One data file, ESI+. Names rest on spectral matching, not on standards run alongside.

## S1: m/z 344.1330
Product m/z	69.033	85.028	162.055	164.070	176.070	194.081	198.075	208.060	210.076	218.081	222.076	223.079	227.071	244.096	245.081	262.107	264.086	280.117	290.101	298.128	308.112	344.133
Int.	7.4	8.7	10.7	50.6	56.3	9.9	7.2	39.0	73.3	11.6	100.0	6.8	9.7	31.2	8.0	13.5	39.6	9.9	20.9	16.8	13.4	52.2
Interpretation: Likely formula C15H21NO8 ([M+H]+, ion C15H22NO8+). RT 1.4 min.
Peak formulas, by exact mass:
  344.133 precursor
  308.112 C15H18NO6+
  298.128 C14H20NO6+
  290.101 C15H16NO5+
  280.117 C14H18NO5+
  264.086 C13H14NO5+
  262.107 C14H16NO4+
  245.081 C14H13O4+
  244.096 C14H14NO3+
  227.071 C14H11O3+
  222.076 C11H12NO4+
  218.081 C12H12NO3+
  210.076 C10H12NO4+
  208.060 C10H10NO4+
  198.075 C9H12NO4+
  194.081 C10H12NO3+
  176.070 C10H10NO2+
  164.070 C9H10NO2+
  162.055 C9H8NO2+
  85.028 C4H5O2+
  69.033 C4H5O+

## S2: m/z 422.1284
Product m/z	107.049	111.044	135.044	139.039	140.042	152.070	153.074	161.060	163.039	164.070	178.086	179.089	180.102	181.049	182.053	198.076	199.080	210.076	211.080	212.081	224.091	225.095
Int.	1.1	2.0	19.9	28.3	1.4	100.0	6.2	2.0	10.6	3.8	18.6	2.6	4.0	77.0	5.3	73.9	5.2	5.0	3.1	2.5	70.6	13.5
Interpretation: Unassigned. RT 1.4 min.

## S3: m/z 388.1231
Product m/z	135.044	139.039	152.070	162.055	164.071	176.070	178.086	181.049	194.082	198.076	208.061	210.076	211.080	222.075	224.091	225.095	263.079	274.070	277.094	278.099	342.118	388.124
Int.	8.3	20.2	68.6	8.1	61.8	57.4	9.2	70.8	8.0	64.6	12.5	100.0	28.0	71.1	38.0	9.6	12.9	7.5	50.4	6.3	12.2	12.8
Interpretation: Precursor ion composition C16H22NO10+; no structure assigned. RT 1.5 min.
Peak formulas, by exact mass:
  388.124 precursor
  342.118 C15H20NO8+
  277.094 C14H15NO5+•
  274.070 C14H12NO5+
  263.079 C13H13NO5+•
  224.091 C11H14NO4+
  222.075 C11H12NO4+
  210.076 C10H12NO4+
  208.061 C10H10NO4+
  198.076 C9H12NO4+
  194.082 C10H12NO3+
  181.049 C9H9O4+
  178.086 C10H12NO2+
  176.070 C10H10NO2+
  164.071 C9H10NO2+
  162.055 C9H8NO2+
  152.070 C8H10NO2+
  139.039 C7H7O3+
  135.044 C8H7O2+

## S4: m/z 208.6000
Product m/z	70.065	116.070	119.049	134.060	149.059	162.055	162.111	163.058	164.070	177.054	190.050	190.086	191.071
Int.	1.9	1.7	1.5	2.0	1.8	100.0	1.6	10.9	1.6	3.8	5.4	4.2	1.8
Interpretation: No annotation. RT 1.5 min.

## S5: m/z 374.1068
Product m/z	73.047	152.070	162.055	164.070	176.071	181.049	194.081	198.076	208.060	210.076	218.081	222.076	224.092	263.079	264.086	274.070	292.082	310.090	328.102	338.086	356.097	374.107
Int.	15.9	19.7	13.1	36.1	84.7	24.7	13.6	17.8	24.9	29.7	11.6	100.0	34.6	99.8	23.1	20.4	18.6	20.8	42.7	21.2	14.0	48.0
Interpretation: Likely formula C15H19NO10 ([M+H]+, ion C15H20NO10+). Class: Carboxylic acids and derivatives. RT 1.5 min.
Peak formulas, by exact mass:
  374.107 precursor
  356.097 C15H18NO9+
  338.086 C15H16NO8+
  328.102 C14H18NO8+
  310.090 C14H16NO7+
  292.082 C14H14NO6+
  274.070 C14H12NO5+
  264.086 C13H14NO5+
  263.079 C13H13NO5+•
  224.092 C11H14NO4+
  222.076 C11H12NO4+
  218.081 C12H12NO3+
  210.076 C10H12NO4+
  208.060 C10H10NO4+
  198.076 C9H12NO4+
  194.081 C10H12NO3+
  181.049 C9H9O4+
  176.071 C10H10NO2+
  164.070 C9H10NO2+
  162.055 C9H8NO2+
  152.070 C8H10NO2+

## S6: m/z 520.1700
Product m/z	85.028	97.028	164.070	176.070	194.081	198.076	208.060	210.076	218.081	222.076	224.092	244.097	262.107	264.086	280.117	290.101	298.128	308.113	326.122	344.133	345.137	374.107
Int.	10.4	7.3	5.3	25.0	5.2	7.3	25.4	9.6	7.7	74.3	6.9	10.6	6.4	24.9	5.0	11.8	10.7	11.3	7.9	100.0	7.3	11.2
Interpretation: Likely formula C21H29NO14 ([M+H]+, ion C21H30NO14+). RT 1.5 min.
Peak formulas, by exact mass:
  374.107 C15H20NO10+
  344.133 C15H22NO8+
  326.122 C15H20NO7+
  308.113 C15H18NO6+
  298.128 C14H20NO6+
  290.101 C15H16NO5+
  280.117 C14H18NO5+
  264.086 C13H14NO5+
  262.107 C14H16NO4+
  244.097 C14H14NO3+
  224.092 C11H14NO4+
  222.076 C11H12NO4+
  218.081 C12H12NO3+
  210.076 C10H12NO4+
  208.060 C10H10NO4+
  198.076 C9H12NO4+
  194.081 C10H12NO3+
  176.070 C10H10NO2+
  164.070 C9H10NO2+
  97.028 C5H5O2+
  85.028 C4H5O2+

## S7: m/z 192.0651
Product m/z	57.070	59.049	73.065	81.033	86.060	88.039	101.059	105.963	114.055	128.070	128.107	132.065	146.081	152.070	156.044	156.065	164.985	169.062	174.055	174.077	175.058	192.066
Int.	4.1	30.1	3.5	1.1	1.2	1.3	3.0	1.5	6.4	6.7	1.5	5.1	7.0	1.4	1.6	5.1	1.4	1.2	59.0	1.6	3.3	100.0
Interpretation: Likely formula C10H9NO3 ([M+H]+, ion C10H10NO3+). RT 1.5 min.
Peak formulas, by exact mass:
  192.066 precursor
  174.055 C10H8NO2+

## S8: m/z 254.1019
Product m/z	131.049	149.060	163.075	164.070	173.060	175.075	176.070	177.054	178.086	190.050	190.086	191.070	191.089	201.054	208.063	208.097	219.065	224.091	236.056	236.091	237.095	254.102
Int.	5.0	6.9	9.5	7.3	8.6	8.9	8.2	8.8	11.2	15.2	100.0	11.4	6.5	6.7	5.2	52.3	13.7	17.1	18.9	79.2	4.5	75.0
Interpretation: Likely formula C12H15NO5 ([M+H]+, ion C12H16NO5+). RT 1.5 min.
Peak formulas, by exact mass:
  254.102 precursor
  236.091 C12H14NO4+
  224.091 C11H14NO4+
  219.065 C12H11O4+
  208.097 C11H14NO3+
  201.054 C12H9O3+
  191.070 C11H11O3+
  190.086 C11H12NO2+
  190.050 C10H8NO3+
  178.086 C10H12NO2+
  177.054 C10H9O3+
  176.070 C10H10NO2+
  175.075 C11H11O2+
  173.060 C11H9O2+
  164.070 C9H10NO2+
  163.075 C10H11O2+
  149.060 C9H9O2+
  131.049 C9H7O+

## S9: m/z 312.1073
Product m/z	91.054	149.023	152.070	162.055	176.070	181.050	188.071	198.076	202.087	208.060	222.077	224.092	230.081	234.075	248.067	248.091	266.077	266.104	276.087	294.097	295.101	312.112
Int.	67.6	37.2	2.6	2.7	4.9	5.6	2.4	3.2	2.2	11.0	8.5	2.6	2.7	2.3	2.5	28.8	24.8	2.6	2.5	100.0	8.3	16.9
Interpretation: Likely formula C14H17NO7 ([M+H]+, ion C14H18NO7+). RT 1.6 min.
Peak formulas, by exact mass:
  294.097 C14H16NO6+
  266.077 C13H14O6+•
  248.091 C13H14NO4+
  222.077 C11H12NO4+
  208.060 C10H10NO4+
  181.050 C9H9O4+
  176.070 C10H10NO2+
  149.023 C8H5O3+
  91.054 C7H7+

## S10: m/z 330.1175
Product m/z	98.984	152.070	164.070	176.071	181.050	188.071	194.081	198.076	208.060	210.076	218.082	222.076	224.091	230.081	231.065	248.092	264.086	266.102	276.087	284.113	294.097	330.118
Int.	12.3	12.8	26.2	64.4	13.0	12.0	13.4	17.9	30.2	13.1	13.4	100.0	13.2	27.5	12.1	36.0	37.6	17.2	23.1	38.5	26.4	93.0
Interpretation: Likely formula C14H19NO8 ([M+H]+, ion C14H20NO8+). RT 1.6 min.
Peak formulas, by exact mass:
  330.118 precursor
  294.097 C14H16NO6+
  284.113 C13H18NO6+
  276.087 C14H14NO5+
  266.102 C13H16NO5+
  264.086 C13H14NO5+
  248.092 C13H14NO4+
  231.065 C13H11O4+
  230.081 C13H12NO3+
  224.091 C11H14NO4+
  222.076 C11H12NO4+
  218.082 C12H12NO3+
  210.076 C10H12NO4+
  208.060 C10H10NO4+
  198.076 C9H12NO4+
  194.081 C10H12NO3+
  188.071 C11H10NO2+
  181.050 C9H9O4+
  176.071 C10H10NO2+
  164.070 C9H10NO2+
  152.070 C8H10NO2+

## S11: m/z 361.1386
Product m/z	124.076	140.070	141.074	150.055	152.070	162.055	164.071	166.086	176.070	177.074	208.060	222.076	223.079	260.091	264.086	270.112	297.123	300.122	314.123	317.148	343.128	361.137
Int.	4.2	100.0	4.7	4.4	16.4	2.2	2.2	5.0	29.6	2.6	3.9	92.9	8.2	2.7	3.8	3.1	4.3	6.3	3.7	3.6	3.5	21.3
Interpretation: Likely formula C18H20N2O6 ([M+H]+, ion C18H21N2O6+). RT 1.6 min.
Peak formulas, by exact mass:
  361.137 precursor
  300.122 C17H18NO4+
  297.123 C17H17N2O3+
  222.076 C11H12NO4+
  176.070 C10H10NO2+
  166.086 C9H12NO2+
  152.070 C8H10NO2+
  150.055 C8H8NO2+
  140.070 C7H10NO2+
  124.076 C7H10NO+

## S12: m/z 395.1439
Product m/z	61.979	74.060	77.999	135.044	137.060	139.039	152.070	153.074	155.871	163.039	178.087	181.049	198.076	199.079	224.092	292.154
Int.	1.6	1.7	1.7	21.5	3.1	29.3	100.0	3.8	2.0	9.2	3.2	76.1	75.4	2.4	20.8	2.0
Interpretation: The ion is C18H23N2O8+. Class: Carboxylic acids and derivatives. RT 1.6 min.
Peak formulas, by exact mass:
  224.092 C11H14NO4+
  198.076 C9H12NO4+
  181.049 C9H9O4+
  163.039 C9H7O3+
  152.070 C8H10NO2+
  139.039 C7H7O3+
  135.044 C8H7O2+

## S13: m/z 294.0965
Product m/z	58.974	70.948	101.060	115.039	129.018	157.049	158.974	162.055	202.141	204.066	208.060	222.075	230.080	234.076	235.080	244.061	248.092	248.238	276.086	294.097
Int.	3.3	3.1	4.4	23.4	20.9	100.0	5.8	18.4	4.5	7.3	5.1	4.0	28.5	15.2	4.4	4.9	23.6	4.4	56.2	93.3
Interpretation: Tentative composition C14H16NO6+. RT 1.6 min.
Peak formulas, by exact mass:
  294.097 precursor
  276.086 C14H14NO5+
  248.092 C13H14NO4+
  244.061 C13H10NO4+
  234.076 C12H12NO4+
  230.080 C13H12NO3+
  208.060 C10H10NO4+
  204.066 C11H10NO3+
  162.055 C9H8NO2+
  157.049 C7H9O4+
  129.018 C5H5O4+
  115.039 C5H7O3+
  101.060 C5H9O2+

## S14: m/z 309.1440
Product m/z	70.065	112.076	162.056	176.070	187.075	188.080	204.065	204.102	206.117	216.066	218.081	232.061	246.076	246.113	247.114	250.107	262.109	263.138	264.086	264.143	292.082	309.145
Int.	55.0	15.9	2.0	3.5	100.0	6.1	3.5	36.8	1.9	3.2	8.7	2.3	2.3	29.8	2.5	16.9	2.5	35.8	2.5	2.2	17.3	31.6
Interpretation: The ion is C15H21N2O5+. RT 1.6 min.
Peak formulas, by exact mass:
  309.145 precursor
  263.138 C14H19N2O3+
  250.107 C13H16NO4+
  246.113 C14H16NO3+
  218.081 C12H12NO3+
  204.102 C12H14NO2+
  187.075 C12H11O2+
  112.076 C6H10NO+
  70.065 C4H8N+

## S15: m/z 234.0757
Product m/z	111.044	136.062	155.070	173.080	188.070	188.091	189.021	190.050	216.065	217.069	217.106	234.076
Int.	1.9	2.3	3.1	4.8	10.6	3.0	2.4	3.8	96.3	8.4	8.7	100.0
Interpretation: Likely formula C12H11NO4 ([M+H]+, ion C12H12NO4+). RT 1.6 min.
Peak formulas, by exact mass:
  234.076 precursor
  216.065 C12H10NO3+
  188.070 C11H10NO2+

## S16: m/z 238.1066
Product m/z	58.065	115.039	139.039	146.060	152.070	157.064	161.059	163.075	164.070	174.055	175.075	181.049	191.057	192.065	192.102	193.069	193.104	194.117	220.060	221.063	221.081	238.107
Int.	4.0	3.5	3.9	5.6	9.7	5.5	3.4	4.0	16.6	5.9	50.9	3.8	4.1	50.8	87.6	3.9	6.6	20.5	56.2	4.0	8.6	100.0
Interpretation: Likely formula C12H15NO4 ([M+H]+, ion C12H16NO4+). RT 1.6 min.
Peak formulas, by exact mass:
  238.107 precursor
  221.081 C12H13O4+
  194.117 C11H16NO2+
  192.102 C11H14NO2+
  192.065 C10H10NO3+
  181.049 C9H9O4+
  175.075 C11H11O2+
  174.055 C10H8NO2+
  164.070 C9H10NO2+
  163.075 C10H11O2+
  157.064 C11H9O+
  152.070 C8H10NO2+
  146.060 C9H8NO+
  139.039 C7H7O3+
  58.065 C3H8N+

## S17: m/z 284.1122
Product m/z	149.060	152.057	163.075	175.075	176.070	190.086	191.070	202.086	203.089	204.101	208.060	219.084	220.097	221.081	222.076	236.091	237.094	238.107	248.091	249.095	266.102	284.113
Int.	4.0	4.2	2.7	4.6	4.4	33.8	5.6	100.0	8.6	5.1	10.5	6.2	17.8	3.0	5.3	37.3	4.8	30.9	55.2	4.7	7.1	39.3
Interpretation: Likely formula C13H17NO6 ([M+H]+, ion C13H18NO6+). RT 1.6 min.
Peak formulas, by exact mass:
  284.113 precursor
  266.102 C13H16NO5+
  248.091 C13H14NO4+
  238.107 C12H16NO4+
  236.091 C12H14NO4+
  222.076 C11H12NO4+
  220.097 C12H14NO3+
  208.060 C10H10NO4+
  204.101 C12H14NO2+
  202.086 C12H12NO2+
  191.070 C11H11O3+
  190.086 C11H12NO2+
  176.070 C10H10NO2+
  175.075 C11H11O2+

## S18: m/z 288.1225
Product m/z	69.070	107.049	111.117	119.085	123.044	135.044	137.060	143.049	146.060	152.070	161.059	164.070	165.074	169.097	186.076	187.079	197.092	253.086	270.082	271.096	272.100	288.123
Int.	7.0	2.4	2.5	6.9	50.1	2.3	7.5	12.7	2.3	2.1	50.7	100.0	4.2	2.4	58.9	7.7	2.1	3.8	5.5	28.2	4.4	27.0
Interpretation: [M+H]+ of C16H17NO4. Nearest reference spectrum Tetrahydropapaveroline, Oc1ccc(CC2NCCc3cc(O)c(O)cc32)cc1O; the fit is partial, so an isomer is as likely. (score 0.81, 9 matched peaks). RT 1.6 min.
Peak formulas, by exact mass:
  288.123 precursor
  271.096 C16H15O4+
  253.086 C16H13O3+
  164.070 C9H10NO2+
  161.059 C10H9O2+
  143.049 C10H7O+
  137.060 C8H9O2+
  123.044 C7H7O2+

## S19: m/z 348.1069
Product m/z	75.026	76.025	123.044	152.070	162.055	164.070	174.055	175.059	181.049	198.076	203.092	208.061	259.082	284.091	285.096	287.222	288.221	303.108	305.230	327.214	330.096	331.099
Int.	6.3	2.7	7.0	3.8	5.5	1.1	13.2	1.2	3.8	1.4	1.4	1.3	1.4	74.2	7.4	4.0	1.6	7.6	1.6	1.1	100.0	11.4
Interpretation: Likely formula C17H17NO7 ([M+H]+, ion C17H18NO7+). Class: Carboxylic acids and derivatives. RT 1.6 min.
Peak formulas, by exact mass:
  330.096 C17H16NO6+
  284.091 C16H14NO4+
  174.055 C10H8NO2+
  162.055 C9H8NO2+
  123.044 C7H7O2+

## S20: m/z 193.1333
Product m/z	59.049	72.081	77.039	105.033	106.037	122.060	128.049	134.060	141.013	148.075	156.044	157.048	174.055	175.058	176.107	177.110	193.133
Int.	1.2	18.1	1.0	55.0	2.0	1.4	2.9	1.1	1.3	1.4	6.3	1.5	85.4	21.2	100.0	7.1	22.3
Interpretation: Likely formula C11H16N2O ([M+H]+, ion C11H17N2O+). RT 1.7 min.
Structure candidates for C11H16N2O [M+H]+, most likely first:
  Aminobutyl benzamide, NCCCCNC(=O)c1ccccc1 0.24
  none of these 0.76
Peak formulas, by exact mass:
  193.133 precursor
  176.107 C11H14NO+
  105.033 C7H5O+
  72.081 C4H10N+

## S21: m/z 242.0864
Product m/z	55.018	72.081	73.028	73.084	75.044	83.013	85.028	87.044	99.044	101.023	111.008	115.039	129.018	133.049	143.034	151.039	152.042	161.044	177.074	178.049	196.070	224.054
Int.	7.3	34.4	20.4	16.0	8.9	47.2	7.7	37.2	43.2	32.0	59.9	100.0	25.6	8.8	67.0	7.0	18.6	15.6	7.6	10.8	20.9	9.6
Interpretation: The ion is C7H16NO8+. RT 1.7 min.
Peak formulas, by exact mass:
  161.044 C6H9O5+
  143.034 C6H7O4+
  133.049 C5H9O4+
  129.018 C5H5O4+
  115.039 C5H7O3+
  111.008 C5H3O3+
  101.023 C4H5O3+
  99.044 C5H7O2+
  87.044 C4H7O2+
  85.028 C4H5O2+
  83.013 C4H3O2+
  75.044 C3H7O2+
  73.028 C3H5O2+
  55.018 C3H3O+

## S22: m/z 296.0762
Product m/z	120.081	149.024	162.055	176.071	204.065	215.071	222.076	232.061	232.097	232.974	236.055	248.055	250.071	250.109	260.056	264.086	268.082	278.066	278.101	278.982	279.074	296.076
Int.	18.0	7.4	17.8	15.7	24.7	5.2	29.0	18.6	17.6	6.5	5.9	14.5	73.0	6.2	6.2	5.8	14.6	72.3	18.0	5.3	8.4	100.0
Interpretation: The ion is C13H14NO7+. RT 1.7 min.
Peak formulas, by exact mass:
  296.076 precursor
  279.074 C13H13NO6+•
  278.066 C13H12NO6+
  268.082 C12H14NO6+
  260.056 C13H10NO5+
  250.071 C12H12NO5+
  248.055 C12H10NO5+
  236.055 C11H10NO5+
  232.061 C12H10NO4+
  222.076 C11H12NO4+
  204.065 C11H10NO3+
  176.071 C10H10NO2+
  162.055 C9H8NO2+
  149.024 C8H5O3+
  120.081 C8H10N+

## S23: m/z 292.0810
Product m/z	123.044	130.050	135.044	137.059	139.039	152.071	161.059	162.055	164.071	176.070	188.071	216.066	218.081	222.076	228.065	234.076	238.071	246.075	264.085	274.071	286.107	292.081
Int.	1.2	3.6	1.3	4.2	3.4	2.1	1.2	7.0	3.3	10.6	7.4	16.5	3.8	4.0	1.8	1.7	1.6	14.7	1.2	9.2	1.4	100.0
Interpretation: The ion is C14H14NO6+. RT 1.8 min.
Peak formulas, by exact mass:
  292.081 precursor
  274.071 C14H12NO5+
  264.085 C13H14NO5+
  246.075 C13H12NO4+
  238.071 C11H12NO5+
  234.076 C12H12NO4+
  228.065 C13H10NO3+
  222.076 C11H12NO4+
  218.081 C12H12NO3+
  216.066 C12H10NO3+
  188.071 C11H10NO2+
  176.070 C10H10NO2+
  164.071 C9H10NO2+
  162.055 C9H8NO2+
  161.059 C10H9O2+
  152.071 C8H10NO2+
  139.039 C7H7O3+
  137.059 C8H9O2+
  135.044 C8H7O2+
  130.050 C5H8NO3+
  123.044 C7H7O2+

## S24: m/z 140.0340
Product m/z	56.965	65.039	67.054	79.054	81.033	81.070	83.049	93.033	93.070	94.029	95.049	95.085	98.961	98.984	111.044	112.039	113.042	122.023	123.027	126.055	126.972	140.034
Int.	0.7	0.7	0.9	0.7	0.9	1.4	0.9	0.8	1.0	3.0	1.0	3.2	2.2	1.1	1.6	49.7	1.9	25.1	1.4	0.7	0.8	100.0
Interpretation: Likely formula C6H5NO3 ([M+H]+, ion C6H6NO3+). RT 1.8 min.
Structure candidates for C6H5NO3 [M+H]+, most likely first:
  5-Hydroxypicolinic acid, O=C(O)c1ccc(O)cn1 0.16
  2-oxo-3H-pyridine-6-carboxylic acid, O=C1CC=CC(C(=O)O)=N1 0.03
  none of these 0.81
Peak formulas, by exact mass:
  140.034 precursor
  122.023 C6H4NO2+
  112.039 C5H6NO2+
  94.029 C5H4NO+

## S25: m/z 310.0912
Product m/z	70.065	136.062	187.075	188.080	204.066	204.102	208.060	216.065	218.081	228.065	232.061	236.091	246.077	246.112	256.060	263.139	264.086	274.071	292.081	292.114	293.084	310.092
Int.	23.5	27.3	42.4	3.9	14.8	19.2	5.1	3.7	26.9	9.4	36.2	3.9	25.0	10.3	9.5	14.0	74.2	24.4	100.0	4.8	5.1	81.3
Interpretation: The ion is C14H16NO7+. RT 1.8 min.
Peak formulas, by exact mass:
  310.092 precursor
  292.081 C14H14NO6+
  274.071 C14H12NO5+
  264.086 C13H14NO5+
  256.060 C14H10NO4+
  246.077 C13H12NO4+
  232.061 C12H10NO4+
  228.065 C13H10NO3+
  218.081 C12H12NO3+
  208.060 C10H10NO4+
  204.102 C12H14NO2+
  204.066 C11H10NO3+
  187.075 C12H11O2+
  70.065 C4H8N+

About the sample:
The study covers: Bacteria, Fungi
MS platform: Q Exactive Plus
Sample: material: wood shavings extract; extract: 50% methanol soak; method: reverse phase LC-MS/MS, Q Exactive Plus
Dataset: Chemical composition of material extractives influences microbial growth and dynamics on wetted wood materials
